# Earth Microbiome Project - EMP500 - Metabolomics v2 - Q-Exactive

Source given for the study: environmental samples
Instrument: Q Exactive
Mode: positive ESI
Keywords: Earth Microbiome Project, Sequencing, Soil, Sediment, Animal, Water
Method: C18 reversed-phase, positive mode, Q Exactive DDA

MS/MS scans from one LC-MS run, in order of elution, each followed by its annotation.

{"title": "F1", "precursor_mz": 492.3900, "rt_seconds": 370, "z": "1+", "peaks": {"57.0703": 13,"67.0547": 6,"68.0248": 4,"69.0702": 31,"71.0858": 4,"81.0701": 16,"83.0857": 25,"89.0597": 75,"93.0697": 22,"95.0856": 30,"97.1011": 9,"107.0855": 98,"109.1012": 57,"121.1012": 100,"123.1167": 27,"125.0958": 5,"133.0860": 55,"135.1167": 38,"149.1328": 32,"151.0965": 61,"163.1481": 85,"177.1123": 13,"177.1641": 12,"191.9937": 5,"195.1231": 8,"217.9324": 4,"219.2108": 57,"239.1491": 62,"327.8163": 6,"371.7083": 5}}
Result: Ion C26H54NO7+, likely [M+NH4]+ of C26H50O7; structure open.
Peaks:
  57.0703 = C4H9+
  67.0547 = C5H7+
  69.0702 = C5H9+
  81.0701 = C6H9+
  83.0857 = C6H11+
  93.0697 = C7H9+
  95.0856 = C7H11+
  97.1011 = C7H13+
  107.0855 = C8H11+
  109.1012 = C8H13+
  121.1012 = C9H13+
  123.1167 = C9H15+
  125.0958 = C8H13O+
  135.1167 = C10H15+
  149.1328 = C11H17+
  151.0965 = C6H15O4+
  163.1481 = C12H19+
  177.1641 = C13H21+
  195.1231 = C8H19O5+
  219.2108 = C16H27+
  239.1491 = C10H23O6+

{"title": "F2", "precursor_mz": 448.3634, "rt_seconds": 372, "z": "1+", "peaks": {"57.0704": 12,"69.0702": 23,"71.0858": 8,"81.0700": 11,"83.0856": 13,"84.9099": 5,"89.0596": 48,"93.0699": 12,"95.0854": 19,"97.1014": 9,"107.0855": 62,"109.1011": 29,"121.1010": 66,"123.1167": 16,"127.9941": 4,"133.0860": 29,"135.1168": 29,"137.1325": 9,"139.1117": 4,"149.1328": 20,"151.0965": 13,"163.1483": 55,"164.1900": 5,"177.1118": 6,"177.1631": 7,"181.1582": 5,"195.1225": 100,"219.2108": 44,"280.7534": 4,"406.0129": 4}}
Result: Ion C24H50NO6+, likely [M+NH4]+ of C24H46O6; structure open.
Peaks:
  57.0704 = C4H9+
  69.0702 = C5H9+
  71.0858 = C5H11+
  81.0700 = C6H9+
  83.0856 = C6H11+
  93.0699 = C7H9+
  95.0854 = C7H11+
  97.1014 = C7H13+
  107.0855 = C8H11+
  109.1011 = C8H13+
  121.1010 = C9H13+
  123.1167 = C9H15+
  135.1168 = C10H15+
  137.1325 = C10H17+
  149.1328 = C11H17+
  151.0965 = C6H15O4+
  163.1483 = C12H19+
  177.1631 = C13H21+
  181.1582 = C12H21O+
  195.1225 = C8H19O5+
  219.2108 = C16H27+

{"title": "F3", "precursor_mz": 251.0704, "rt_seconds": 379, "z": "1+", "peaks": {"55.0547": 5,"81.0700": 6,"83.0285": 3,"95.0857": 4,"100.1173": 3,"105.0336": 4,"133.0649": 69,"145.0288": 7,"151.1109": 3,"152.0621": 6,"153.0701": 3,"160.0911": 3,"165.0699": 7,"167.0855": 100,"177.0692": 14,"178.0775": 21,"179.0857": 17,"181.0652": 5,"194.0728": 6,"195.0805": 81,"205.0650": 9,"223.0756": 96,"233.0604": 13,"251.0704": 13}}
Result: The ion is C16H11O3+.
Peaks:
  105.0336 = C7H5O+
  145.0288 = C9H5O2+
  165.0699 = C13H9+
  167.0855 = C13H11+
  177.0692 = C14H9+
  178.0775 = C14H10+•
  179.0857 = C14H11+
  181.0652 = C13H9O+
  195.0805 = C14H11O+
  205.0650 = C15H9O+
  223.0756 = C15H11O2+
  233.0604 = C16H9O2+
  251.0704 = precursor

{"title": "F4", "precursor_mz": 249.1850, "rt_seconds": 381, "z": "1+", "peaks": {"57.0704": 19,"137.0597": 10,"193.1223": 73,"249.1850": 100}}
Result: The ion is C16H25O2+.
Peaks:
  57.0704 = C4H9+
  137.0597 = C8H9O2+
  193.1223 = C12H17O2+
  249.1850 = precursor

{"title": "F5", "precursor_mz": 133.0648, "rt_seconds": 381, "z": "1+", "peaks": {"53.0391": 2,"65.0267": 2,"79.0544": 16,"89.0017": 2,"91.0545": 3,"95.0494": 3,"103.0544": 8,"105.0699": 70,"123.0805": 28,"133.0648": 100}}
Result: The ion is C9H9O+. Class: Benzene and substituted derivatives.
Peaks:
  79.0544 = C6H7+
  91.0545 = C7H7+
  95.0494 = C6H7O+
  103.0544 = C8H7+
  105.0699 = C8H9+
  133.0648 = precursor

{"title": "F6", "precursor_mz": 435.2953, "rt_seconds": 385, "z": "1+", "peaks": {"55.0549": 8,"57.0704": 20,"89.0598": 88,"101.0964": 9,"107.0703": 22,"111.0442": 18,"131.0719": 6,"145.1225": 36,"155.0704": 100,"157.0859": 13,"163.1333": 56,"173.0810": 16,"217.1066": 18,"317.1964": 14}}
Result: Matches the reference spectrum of Bis[2-(2-butoxyethoxy)ethyl] hexandioate. Formula C22H42O8, ion [M+H]+, structure O(CCOCCOCCCC)C(=O)CCCCC(=O)OCCOCCOCCCC.
Peaks:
  55.0549 = C4H7+
  57.0704 = C4H9+ (piece *CCCC)
  89.0598 = C4H9O2+
  101.0964 = C6H13O+ (piece *CCOCCCC)
  107.0703 = C4H11O3+
  111.0442 = C6H7O2+
  145.1225 = C8H17O2+ (piece *CCOCCOCCCC)
  155.0704 = C8H11O3+
  157.0859 = C8H13O3+
  163.1333 = C8H19O3+ (piece *OCCOCCOCCCC)
  173.0810 = C8H13O4+
  217.1066 = C10H17O5+
  317.1964 = C16H29O6+ (piece *CCOC(=O)CCCCC(=O)OCCOCCOCCCC)

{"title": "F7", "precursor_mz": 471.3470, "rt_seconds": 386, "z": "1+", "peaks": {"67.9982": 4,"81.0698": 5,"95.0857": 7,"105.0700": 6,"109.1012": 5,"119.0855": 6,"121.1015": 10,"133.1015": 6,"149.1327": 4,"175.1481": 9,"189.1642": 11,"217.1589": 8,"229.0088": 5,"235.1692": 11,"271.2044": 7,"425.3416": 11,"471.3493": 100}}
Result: The ion is C30H47O4+. Class: Prenol lipids.
Peaks:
  81.0698 = C6H9+
  95.0857 = C7H11+
  105.0700 = C8H9+
  109.1012 = C8H13+
  119.0855 = C9H11+
  121.1015 = C9H13+
  133.1015 = C10H13+
  149.1327 = C11H17+
  175.1481 = C13H19+
  189.1642 = C14H21+
  217.1589 = C15H21O+
  235.1692 = C15H23O2+
  425.3416 = C29H45O2+
  471.3493 = precursor

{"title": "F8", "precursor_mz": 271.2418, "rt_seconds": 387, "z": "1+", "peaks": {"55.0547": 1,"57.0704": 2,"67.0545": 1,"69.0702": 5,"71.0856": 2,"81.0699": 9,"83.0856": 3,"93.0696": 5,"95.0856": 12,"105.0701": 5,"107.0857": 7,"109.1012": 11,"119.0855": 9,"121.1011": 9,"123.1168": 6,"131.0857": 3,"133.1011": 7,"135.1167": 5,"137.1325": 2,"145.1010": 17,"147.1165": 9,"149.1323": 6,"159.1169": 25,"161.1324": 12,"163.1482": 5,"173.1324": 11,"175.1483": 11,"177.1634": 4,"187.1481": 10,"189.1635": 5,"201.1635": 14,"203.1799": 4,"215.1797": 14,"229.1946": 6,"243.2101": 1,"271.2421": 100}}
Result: The ion is C20H31+.
Peaks:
  55.0547 = C4H7+
  57.0704 = C4H9+
  67.0545 = C5H7+
  69.0702 = C5H9+
  71.0856 = C5H11+
  81.0699 = C6H9+
  83.0856 = C6H11+
  93.0696 = C7H9+
  95.0856 = C7H11+
  105.0701 = C8H9+
  107.0857 = C8H11+
  109.1012 = C8H13+
  119.0855 = C9H11+
  121.1011 = C9H13+
  123.1168 = C9H15+
  131.0857 = C10H11+
  133.1011 = C10H13+
  135.1167 = C10H15+
  137.1325 = C10H17+
  145.1010 = C11H13+
  147.1165 = C11H15+
  149.1323 = C11H17+
  159.1169 = C12H15+
  161.1324 = C12H17+
  163.1482 = C12H19+
  173.1324 = C13H17+
  175.1483 = C13H19+
  177.1634 = C13H21+
  187.1481 = C14H19+
  189.1635 = C14H21+
  201.1635 = C15H21+
  203.1799 = C15H23+
  215.1797 = C16H23+
  229.1946 = C17H25+
  243.2101 = C18H27+
  271.2421 = precursor

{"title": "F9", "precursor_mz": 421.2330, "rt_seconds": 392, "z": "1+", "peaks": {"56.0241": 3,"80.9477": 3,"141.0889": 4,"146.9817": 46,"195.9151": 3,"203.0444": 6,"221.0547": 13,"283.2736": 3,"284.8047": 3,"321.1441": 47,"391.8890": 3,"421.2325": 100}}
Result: Ion C18H39NaO7P+, likely [M+Na]+ of C18H39O7P; structure open. Class: Organic phosphoric acids and derivatives.
Peaks:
  141.0889 = C6H14NaO2+
  146.9817 = C2H5NaO4P+
  203.0444 = C6H13NaO4P+
  221.0547 = C6H15NaO5P+
  321.1441 = C12H27NaO6P+
  421.2325 = precursor
Ranked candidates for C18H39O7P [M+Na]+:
  Tri(butoxyethyl)phosphate, CCCCOCCOP(=O)(OCCOCCCC)OCCOCCCC 0.17
  something else 0.83

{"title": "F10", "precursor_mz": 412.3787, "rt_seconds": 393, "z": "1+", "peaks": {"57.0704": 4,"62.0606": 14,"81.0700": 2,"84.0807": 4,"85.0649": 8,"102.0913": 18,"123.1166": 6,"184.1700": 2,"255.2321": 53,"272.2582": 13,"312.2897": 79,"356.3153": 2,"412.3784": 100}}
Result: Ion C25H50NO3+, likely [M+H]+ of C25H49NO3; structure open. Class: Fatty Acyls.
Peaks:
  57.0704 = C4H9+
  62.0606 = C2H8NO+
  84.0807 = C5H10N+
  85.0649 = C5H9O+
  102.0913 = C5H12NO+
  123.1166 = C9H15+
  255.2321 = C16H31O2+
  272.2582 = C16H34NO2+
  312.2897 = C19H38NO2+
  412.3784 = precursor
Ranked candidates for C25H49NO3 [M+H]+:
  CCCCCCCCCCCCCC(=O)OCCN1C(C)(C)CC(O)CC1(C)C (in silico) 0.18
  something else 0.82

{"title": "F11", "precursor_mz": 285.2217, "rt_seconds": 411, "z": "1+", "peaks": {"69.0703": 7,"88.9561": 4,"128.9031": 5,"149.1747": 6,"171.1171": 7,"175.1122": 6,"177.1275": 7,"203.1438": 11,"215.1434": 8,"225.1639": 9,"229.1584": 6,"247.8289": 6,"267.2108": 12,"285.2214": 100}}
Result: The ion is C20H29O+. Class: Prenol lipids.
Peaks:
  69.0703 = C5H9+
  171.1171 = C13H15+
  175.1122 = C12H15O+
  177.1275 = C12H17O+
  203.1438 = C14H19O+
  215.1434 = C15H19O+
  225.1639 = C17H21+
  229.1584 = C16H21O+
  267.2108 = C20H27+
  285.2214 = precursor
Ranked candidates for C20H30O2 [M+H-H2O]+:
  Oryzalexin A, C=CC1(C)C=C2C(=O)CC3C(C)(C)C(O)CCC3(C)C2CC1 0.11
  C=CC1(C)CCC2=C(C1=O)C(O)CC1C(C)(C)CCCC21C 0.04
  something else 0.85

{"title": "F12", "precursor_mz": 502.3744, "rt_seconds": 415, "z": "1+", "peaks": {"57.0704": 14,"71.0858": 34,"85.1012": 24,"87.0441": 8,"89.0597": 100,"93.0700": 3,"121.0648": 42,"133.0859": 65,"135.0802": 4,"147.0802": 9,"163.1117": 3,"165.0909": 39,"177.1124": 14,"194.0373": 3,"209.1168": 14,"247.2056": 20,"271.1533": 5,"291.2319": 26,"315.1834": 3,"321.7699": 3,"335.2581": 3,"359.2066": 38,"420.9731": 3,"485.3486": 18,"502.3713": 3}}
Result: The ion is C27H52NO7+. Class: Benzene and substituted derivatives.
Peaks:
  57.0704 = C4H9+
  71.0858 = C5H11+
  85.1012 = C6H13+
  87.0441 = C4H7O2+
  121.0648 = C8H9O+
  147.0802 = C10H11O+
  165.0909 = C10H13O2+
  209.1168 = C12H17O3+
  247.2056 = C17H27O+
  271.1533 = C14H23O5+
  359.2066 = C18H31O7+
  485.3486 = C27H49O7+
  502.3713 = precursor

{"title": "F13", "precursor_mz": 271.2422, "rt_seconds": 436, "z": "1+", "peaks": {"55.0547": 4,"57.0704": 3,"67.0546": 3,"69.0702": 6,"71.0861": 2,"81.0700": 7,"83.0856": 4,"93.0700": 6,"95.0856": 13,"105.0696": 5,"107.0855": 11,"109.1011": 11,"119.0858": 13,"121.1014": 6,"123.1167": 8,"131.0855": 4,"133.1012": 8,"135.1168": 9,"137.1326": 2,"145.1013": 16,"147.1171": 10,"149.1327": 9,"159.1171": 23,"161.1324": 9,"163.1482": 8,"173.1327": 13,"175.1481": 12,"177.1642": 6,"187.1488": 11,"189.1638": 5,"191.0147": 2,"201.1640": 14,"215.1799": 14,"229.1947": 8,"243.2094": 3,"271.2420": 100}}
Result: The ion is C20H31+.
Peaks:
  55.0547 = C4H7+
  57.0704 = C4H9+
  67.0546 = C5H7+
  69.0702 = C5H9+
  71.0861 = C5H11+
  81.0700 = C6H9+
  83.0856 = C6H11+
  93.0700 = C7H9+
  95.0856 = C7H11+
  105.0696 = C8H9+
  107.0855 = C8H11+
  109.1011 = C8H13+
  119.0858 = C9H11+
  121.1014 = C9H13+
  123.1167 = C9H15+
  131.0855 = C10H11+
  133.1012 = C10H13+
  135.1168 = C10H15+
  137.1326 = C10H17+
  145.1013 = C11H13+
  147.1171 = C11H15+
  149.1327 = C11H17+
  159.1171 = C12H15+
  161.1324 = C12H17+
  163.1482 = C12H19+
  173.1327 = C13H17+
  175.1481 = C13H19+
  177.1642 = C13H21+
  187.1488 = C14H19+
  189.1638 = C14H21+
  201.1640 = C15H21+
  215.1799 = C16H23+
  229.1947 = C17H25+
  271.2420 = precursor

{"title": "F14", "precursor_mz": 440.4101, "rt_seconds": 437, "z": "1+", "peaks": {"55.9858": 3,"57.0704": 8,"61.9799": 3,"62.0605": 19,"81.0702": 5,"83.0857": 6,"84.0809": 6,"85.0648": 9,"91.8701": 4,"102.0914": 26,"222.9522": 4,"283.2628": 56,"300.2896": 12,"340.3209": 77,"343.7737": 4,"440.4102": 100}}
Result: Ion C27H54NO3+, likely [M+H]+ of C27H53NO3; structure open. Class: Fatty Acyls.
Peaks:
  57.0704 = C4H9+
  62.0605 = C2H8NO+
  81.0702 = C6H9+
  83.0857 = C6H11+
  84.0809 = C5H10N+
  85.0648 = C5H9O+
  102.0914 = C5H12NO+
  283.2628 = C18H35O2+
  300.2896 = C18H38NO2+
  340.3209 = C21H42NO2+
  440.4102 = precursor
Ranked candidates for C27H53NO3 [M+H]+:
  CCCCCCCCCCCCCCCC(=O)OCCN1C(C)(C)CC(O)CC1(C)C (in silico) 0.20
  something else 0.80

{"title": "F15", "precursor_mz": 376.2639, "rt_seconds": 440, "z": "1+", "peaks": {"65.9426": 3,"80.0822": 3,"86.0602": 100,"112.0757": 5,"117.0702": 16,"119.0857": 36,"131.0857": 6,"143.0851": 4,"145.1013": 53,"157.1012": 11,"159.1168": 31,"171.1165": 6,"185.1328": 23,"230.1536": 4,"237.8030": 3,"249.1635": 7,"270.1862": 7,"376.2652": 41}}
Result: Best ion formula, uncertain: C26H34NO+.
Peaks:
  86.0602 = C4H8NO+
  112.0757 = C6H10NO+
  117.0702 = C9H9+
  119.0857 = C9H11+
  131.0857 = C10H11+
  143.0851 = C11H11+
  145.1013 = C11H13+
  157.1012 = C12H13+
  159.1168 = C12H15+
  171.1165 = C13H15+
  185.1328 = C14H17+
  230.1536 = C15H20NO+
  249.1635 = C19H21+
  270.1862 = C18H24NO+
  376.2652 = precursor

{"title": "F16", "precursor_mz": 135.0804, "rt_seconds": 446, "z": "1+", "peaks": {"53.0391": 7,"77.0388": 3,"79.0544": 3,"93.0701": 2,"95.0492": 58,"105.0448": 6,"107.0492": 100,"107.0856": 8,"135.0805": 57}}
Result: The ion is C9H11O+. Class: Phenol ethers.
Peaks:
  53.0391 = C4H5+
  95.0492 = C6H7O+
  107.0492 = C7H7O+
  107.0856 = C8H11+
  135.0805 = precursor

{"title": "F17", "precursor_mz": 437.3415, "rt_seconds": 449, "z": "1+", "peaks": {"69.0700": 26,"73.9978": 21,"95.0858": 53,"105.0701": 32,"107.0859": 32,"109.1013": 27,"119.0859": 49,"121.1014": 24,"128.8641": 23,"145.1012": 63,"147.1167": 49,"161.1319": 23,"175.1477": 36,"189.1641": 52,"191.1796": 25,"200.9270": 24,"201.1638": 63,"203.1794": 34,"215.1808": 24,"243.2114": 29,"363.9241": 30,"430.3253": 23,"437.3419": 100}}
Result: The ion is C30H45O2+. Class: Prenol lipids.
Peaks:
  69.0700 = C5H9+
  95.0858 = C7H11+
  105.0701 = C8H9+
  107.0859 = C8H11+
  109.1013 = C8H13+
  119.0859 = C9H11+
  121.1014 = C9H13+
  145.1012 = C11H13+
  147.1167 = C11H15+
  161.1319 = C12H17+
  175.1477 = C13H19+
  189.1641 = C14H21+
  191.1796 = C14H23+
  201.1638 = C15H21+
  203.1794 = C15H23+
  243.2114 = C18H27+
  437.3419 = precursor

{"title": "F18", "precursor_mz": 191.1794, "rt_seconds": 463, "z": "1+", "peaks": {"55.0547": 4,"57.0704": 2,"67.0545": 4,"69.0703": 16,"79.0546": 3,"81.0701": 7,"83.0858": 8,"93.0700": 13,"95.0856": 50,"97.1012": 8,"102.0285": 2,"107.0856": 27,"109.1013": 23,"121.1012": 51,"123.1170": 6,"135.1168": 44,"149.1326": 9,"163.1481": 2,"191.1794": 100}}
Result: The ion is C14H23+.
Peaks:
  55.0547 = C4H7+
  57.0704 = C4H9+
  67.0545 = C5H7+
  69.0703 = C5H9+
  79.0546 = C6H7+
  81.0701 = C6H9+
  83.0858 = C6H11+
  93.0700 = C7H9+
  95.0856 = C7H11+
  97.1012 = C7H13+
  107.0856 = C8H11+
  109.1013 = C8H13+
  121.1012 = C9H13+
  123.1170 = C9H15+
  135.1168 = C10H15+
  149.1326 = C11H17+
  163.1481 = C12H19+
  191.1794 = precursor
